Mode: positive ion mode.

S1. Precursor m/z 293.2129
[151.113, 100] (C10H15O+), [293.214, 16] (precursor), [95.051, 13] (C6H7O+), [95.087, 12] (C7H11+), [105.071, 10] (C8H9+), [93.070, 10] (C7H9+), [152.117, 10], [91.056, 9] (C7H7+), [79.055, 9] (C6H7+), [145.103, 7] (C11H13+), [109.066, 7] (C7H9O+), [165.129, 7] (C11H17O+), [81.071, 6] (C6H9+), [147.118, 6] (C11H15+), [159.120, 6] (C12H15+), [177.127, 6] (C12H17O+), [131.086, 6] (C10H11+), [137.097, 6] (C9H13O+)
Call: The ion is C18H29O3+. Elutes at 5.6 min.

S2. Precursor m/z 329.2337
[139.113, 100] (C9H15O+), [293.212, 96] (C18H29O3+ loss of 2 H2O), [151.113, 57] (C10H15O+), [109.103, 48] (C8H13+), [275.203, 34] (C18H27O2+ loss of 3 H2O), [195.139, 31] (C12H19O2+), [133.102, 27] (C10H13+), [95.087, 25] (C7H11+), [155.108, 24] (C9H15O2+), [97.103, 22] (C7H13+), [99.082, 22] (C6H11O+), [294.217, 22], [177.129, 21] (C12H17O+), [93.071, 20] (C7H9+), [83.051, 18] (C5H7O+), [107.087, 18] (C8H11+), [159.118, 17] (C12H15+), [161.098, 17] (C11H13O+)
Call: The ion is C18H33O5+. This ion alone may not settle the call. Elutes at 5.6 min.

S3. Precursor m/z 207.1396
[91.055, 100] (C7H7+), [105.071, 50] (C8H9+), [93.071, 50] (C7H9+), [147.118, 37] (C11H15+ loss of C2H4O2), [119.087, 35] (C9H11+ loss of C4H8O2), [79.055, 33] (C6H7+), [95.051, 32] (C6H7O+), [129.072, 20] (C10H9+ loss of C3H10O2), [77.040, 19] (C6H5+), [105.047, 15], [81.071, 15] (C6H9+), [95.087, 12] (C7H11+), [145.101, 12] (C11H13+ loss of C2H6O2), [107.088, 11] (C8H11+), [143.089, 10] (C11H11+ loss of C2H8O2), [109.103, 10] (C8H13+ loss of C5H6O2), [141.070, 9] (C11H9+ loss of C2H10O2), [130.079, 9]
Call: The ion is C13H19O2+. Elutes at 5.6 min.

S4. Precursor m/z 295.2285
[151.113, 100] (C10H15O+), [107.087, 45] (C8H11+), [119.087, 41] (C9H11+), [105.071, 36] (C8H9+), [165.131, 32] (C11H17O+), [81.071, 29] (C6H9+), [293.211, 29], [149.097, 27] (C10H13O+), [109.102, 27] (C8H13+), [91.056, 27] (C7H7+), [93.071, 26] (C7H9+), [159.117, 25] (C12H15+), [95.086, 24] (C7H11+), [133.102, 22] (C10H13+), [123.082, 21] (C8H11O+), [121.103, 20] (C9H13+), [137.097, 20] (C9H13O+), [152.117, 19]
Call: The ion is C18H31O3+. Elutes at 5.8 min.

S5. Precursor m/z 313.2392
[109.102, 100] (C8H13+), [137.098, 95] (C9H13O+), [107.086, 80] (C8H11+), [95.087, 77] (C7H11+), [125.098, 69] (C8H13O+), [277.218, 67] (C18H29O2+ loss of 2 H2O), [81.071, 64] (C6H9+), [147.118, 63] (C11H15+), [119.087, 62] (C9H11+), [93.071, 57] (C7H9+), [121.103, 53] (C9H13+), [133.102, 53] (C10H13+), [91.056, 52] (C7H7+), [105.071, 49] (C8H9+), [83.086, 47] (C6H11+), [135.118, 45] (C10H15+), [151.113, 44] (C10H15O+), [123.082, 44] (C8H11O+)
Call: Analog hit: FA 18:2;O3 | [M+H-H2O]+ | delta +2.0157 | +H2. (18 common, 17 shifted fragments) That gives C18H33O4+. The link is tentative. Elutes at 5.8 min.

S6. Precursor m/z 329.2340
[293.212, 100] (C18H29O3+ loss of 2 H2O), [139.113, 60] (C9H15O+), [109.103, 47] (C8H13+), [151.113, 42] (C10H15O+), [95.087, 35] (C7H11+), [275.202, 35] (C18H27O2+ loss of 3 H2O), [119.088, 33] (C9H11+), [107.086, 32] (C8H11+), [93.072, 30] (C7H9+), [161.097, 28] (C11H13O+), [133.103, 27] (C10H13+), [125.097, 23] (C8H13O+), [105.071, 22] (C8H9+), [195.140, 21] (C12H19O2+), [81.072, 20] (C6H9+), [294.217, 20], [135.082, 18] (C9H11O+), [143.086, 18] (C11H11+)
Call: The ion is C18H33O5+. Elutes at 5.9 min.

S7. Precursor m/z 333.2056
[333.206, 100] (precursor), [121.102, 13] (C9H13+), [158.104, 10], [264.132, 10], [123.080, 9], [133.103, 8] (C10H13+), [135.118, 8] (C10H15+), [97.066, 8] (C6H9O+), [101.062, 8] (C5H9O2+), [331.186, 7], [165.051, 7], [275.119, 7], [149.098, 7] (C10H13O+), [181.086, 7], [135.083, 6] (C9H11O+), [193.046, 6], [109.104, 6] (C8H13+), [195.138, 6]
Call: The ion is C18H30NaO4+. This ion alone may not settle the call. Elutes at 6.0 min.

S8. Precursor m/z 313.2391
[277.217, 100] (C18H29O2+ loss of 2 H2O), [295.227, 85] (C18H31O3+ loss of H2O), [151.113, 79] (C10H15O+), [95.087, 55] (C7H11+), [93.071, 47] (C7H9+), [137.097, 41] (C9H13O+), [109.102, 40] (C8H13+), [155.108, 25], [119.087, 21] (C9H11+), [91.056, 21] (C7H7+), [107.087, 20] (C8H11+), [135.118, 19] (C10H15+), [81.071, 19] (C6H9+), [121.102, 19] (C9H13+), [95.051, 15] (C6H7O+), [278.222, 15], [133.102, 14] (C10H13+), [153.129, 14] (C10H17O+)
Call: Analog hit: FA 18:2;O3 | [M+H-H2O]+ | delta +2.0157 | +H2. 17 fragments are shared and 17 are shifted. That gives C18H33O4+. The formula is firmer than the structure. Elutes at 6.2 min.

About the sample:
Source: Zea mays
Instrument: maXis
Preparation in this study: Foodomics extraction protocol for silage samples; LC-MS on a maXis QTOF instrument.
Treatment: before ensiling
Material: corn silage
Study: Corn silage samples 2017-2018
